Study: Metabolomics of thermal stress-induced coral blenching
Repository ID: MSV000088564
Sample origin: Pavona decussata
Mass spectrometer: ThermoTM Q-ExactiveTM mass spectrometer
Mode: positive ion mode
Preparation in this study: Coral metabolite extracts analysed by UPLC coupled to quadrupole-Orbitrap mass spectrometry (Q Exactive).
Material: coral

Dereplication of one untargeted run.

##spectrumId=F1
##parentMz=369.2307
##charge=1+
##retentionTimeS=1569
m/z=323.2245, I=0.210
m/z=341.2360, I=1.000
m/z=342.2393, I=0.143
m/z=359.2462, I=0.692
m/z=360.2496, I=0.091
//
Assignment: Unassigned.

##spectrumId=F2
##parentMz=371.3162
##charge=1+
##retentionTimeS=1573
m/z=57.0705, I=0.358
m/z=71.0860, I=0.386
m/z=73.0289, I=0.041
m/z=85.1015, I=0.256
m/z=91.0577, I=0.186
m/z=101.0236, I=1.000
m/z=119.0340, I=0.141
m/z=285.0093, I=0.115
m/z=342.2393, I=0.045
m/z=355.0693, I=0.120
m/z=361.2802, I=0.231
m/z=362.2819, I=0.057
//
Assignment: Likely formula C22H42O4 ([M+H]+, ion C22H43O4+). Likely class: Fatty Acyls.
Structure candidates for C22H42O4 [M+H]+, most likely first: 4-octadecoxy-4-oxobutanoic acid, CCCCCCCCCCCCCCCCCCOC(=O)CCC(=O)O 0.14; 1-O-ethyl 4-O-hexadecyl butanedioate, CCCCCCCCCCCCCCCCOC(=O)CCC(=O)OCC 0.07; other 0.79
Peak assignments: 119.0340 C4H7O4+; 101.0236 C4H5O3+; 85.1015 C6H13+; 73.0289 C3H5O2+; 71.0860 C5H11+; 57.0705 C4H9+

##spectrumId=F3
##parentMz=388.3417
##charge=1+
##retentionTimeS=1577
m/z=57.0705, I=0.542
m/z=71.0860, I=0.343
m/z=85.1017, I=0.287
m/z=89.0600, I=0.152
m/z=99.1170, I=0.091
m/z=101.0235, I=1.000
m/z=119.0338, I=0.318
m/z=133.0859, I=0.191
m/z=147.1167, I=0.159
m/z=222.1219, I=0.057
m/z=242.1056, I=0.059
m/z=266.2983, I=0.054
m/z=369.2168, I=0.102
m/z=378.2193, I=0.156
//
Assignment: Likely formula C22H42O4 ([M+NH4]+, ion C22H46NO4+).
Structure candidates for C22H42O4 [M+NH4]+, most likely first: 4-octadecoxy-4-oxobutanoic acid, CCCCCCCCCCCCCCCCCCOC(=O)CCC(=O)O 0.13; 4-(16-methylheptadecoxy)-4-oxobutanoic acid, CC(C)CCCCCCCCCCCCCCCOC(=O)CCC(=O)O 0.09; 4-O-(2,4-dimethylpentan-3-yl) 1-O-undecyl butanedioate, CCCCCCCCCCCOC(=O)CCC(=O)OC(C(C)C)C(C)C 0.03; other 0.75
Peak assignments: 147.1167 C11H15+; 119.0338 C4H7O4+; 101.0235 C4H5O3+; 99.1170 C7H15+; 85.1017 C6H13+; 71.0860 C5H11+; 57.0705 C4H9+

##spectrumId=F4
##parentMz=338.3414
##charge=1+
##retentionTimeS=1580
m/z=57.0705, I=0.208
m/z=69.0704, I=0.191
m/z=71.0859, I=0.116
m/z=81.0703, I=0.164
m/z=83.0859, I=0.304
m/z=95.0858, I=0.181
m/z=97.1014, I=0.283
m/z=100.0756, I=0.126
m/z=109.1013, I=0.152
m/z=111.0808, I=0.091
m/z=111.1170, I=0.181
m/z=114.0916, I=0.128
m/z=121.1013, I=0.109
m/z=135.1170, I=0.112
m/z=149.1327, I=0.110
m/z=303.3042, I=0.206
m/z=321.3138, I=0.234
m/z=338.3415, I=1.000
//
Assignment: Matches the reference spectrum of FA 22:1 amide: C22H43NO, ion [M+H]+. Double-bond position and branching are not determined.
Peak assignments: 338.3415 precursor; 303.3042 C22H39+ (H2O + NH3 lost); 149.1327 C11H17+; 135.1170 C10H15+; 121.1013 C9H13+; 114.0916 C6H12NO+; 111.1170 C8H15+; 111.0808 C7H11O+; 109.1013 C8H13+; 100.0756 C5H10NO+; 97.1014 C7H13+; 95.0858 C7H11+; 83.0859 C6H11+; 81.0703 C6H9+; 71.0859 C5H11+; 69.0704 C5H9+; 57.0705 C4H9+

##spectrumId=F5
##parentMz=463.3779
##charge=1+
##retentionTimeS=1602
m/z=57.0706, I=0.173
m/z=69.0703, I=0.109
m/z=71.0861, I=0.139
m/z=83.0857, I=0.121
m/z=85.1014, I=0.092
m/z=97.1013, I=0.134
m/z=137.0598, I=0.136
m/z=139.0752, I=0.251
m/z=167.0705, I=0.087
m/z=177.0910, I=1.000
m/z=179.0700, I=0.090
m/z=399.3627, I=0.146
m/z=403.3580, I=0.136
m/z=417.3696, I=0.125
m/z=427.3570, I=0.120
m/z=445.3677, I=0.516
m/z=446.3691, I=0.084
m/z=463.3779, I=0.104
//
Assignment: Ion formula C29H51O4+; adduct and structure open.
Peak assignments: 463.3779 precursor; 445.3677 C29H49O3+ (H2O lost); 427.3570 C29H47O2+ (2 H2O lost); 403.3580 C27H47O2+ (C2H4O2 lost); 399.3627 C28H47O+ (CH2O2 + H2O lost); 179.0700 C10H11O3+; 177.0910 C11H13O2+; 167.0705 C9H11O3+; 139.0752 C8H11O2+; 137.0598 C8H9O2+; 97.1013 C7H13+; 85.1014 C6H13+; 83.0857 C6H11+; 71.0861 C5H11+; 69.0703 C5H9+; 57.0706 C4H9+

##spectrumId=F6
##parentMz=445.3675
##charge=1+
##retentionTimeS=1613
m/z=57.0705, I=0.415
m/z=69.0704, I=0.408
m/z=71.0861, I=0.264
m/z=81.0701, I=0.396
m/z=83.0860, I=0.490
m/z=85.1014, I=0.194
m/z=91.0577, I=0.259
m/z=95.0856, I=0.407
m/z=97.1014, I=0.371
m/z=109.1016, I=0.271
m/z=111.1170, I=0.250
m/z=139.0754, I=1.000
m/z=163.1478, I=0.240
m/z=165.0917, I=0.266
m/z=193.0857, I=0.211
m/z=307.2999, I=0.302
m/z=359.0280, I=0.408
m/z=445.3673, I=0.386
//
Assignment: Ion formula C29H49O3+; adduct and structure open.
Peak assignments: 445.3673 precursor; 307.2999 C21H39O+; 193.0857 C11H13O3+; 165.0917 C10H13O2+; 163.1478 C12H19+; 139.0754 C8H11O2+; 111.1170 C8H15+; 109.1016 C8H13+; 97.1014 C7H13+; 95.0856 C7H11+; 85.1014 C6H13+; 83.0860 C6H11+; 81.0701 C6H9+; 71.0861 C5H11+; 69.0704 C5H9+; 57.0705 C4H9+

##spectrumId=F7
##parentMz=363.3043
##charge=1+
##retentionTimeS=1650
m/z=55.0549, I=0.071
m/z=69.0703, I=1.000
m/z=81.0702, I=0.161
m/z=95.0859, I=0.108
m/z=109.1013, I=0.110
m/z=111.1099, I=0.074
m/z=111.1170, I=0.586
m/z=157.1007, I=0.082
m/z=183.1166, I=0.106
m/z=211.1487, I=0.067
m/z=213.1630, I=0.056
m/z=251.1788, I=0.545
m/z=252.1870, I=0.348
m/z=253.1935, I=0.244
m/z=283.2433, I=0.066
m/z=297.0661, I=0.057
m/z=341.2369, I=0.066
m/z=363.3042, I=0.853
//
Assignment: Ion formula C27H39+; adduct and structure open. Likely class: Steroids and steroid derivatives.
Peak assignments: 363.3042 precursor; 283.2433 C21H31+ (C6H8 lost); 252.1870 C19H24+•; 211.1487 C16H19+; 183.1166 C14H15+; 157.1007 C12H13+; 111.1170 C8H15+; 109.1013 C8H13+; 95.0859 C7H11+; 81.0702 C6H9+; 69.0703 C5H9+; 55.0549 C4H7+
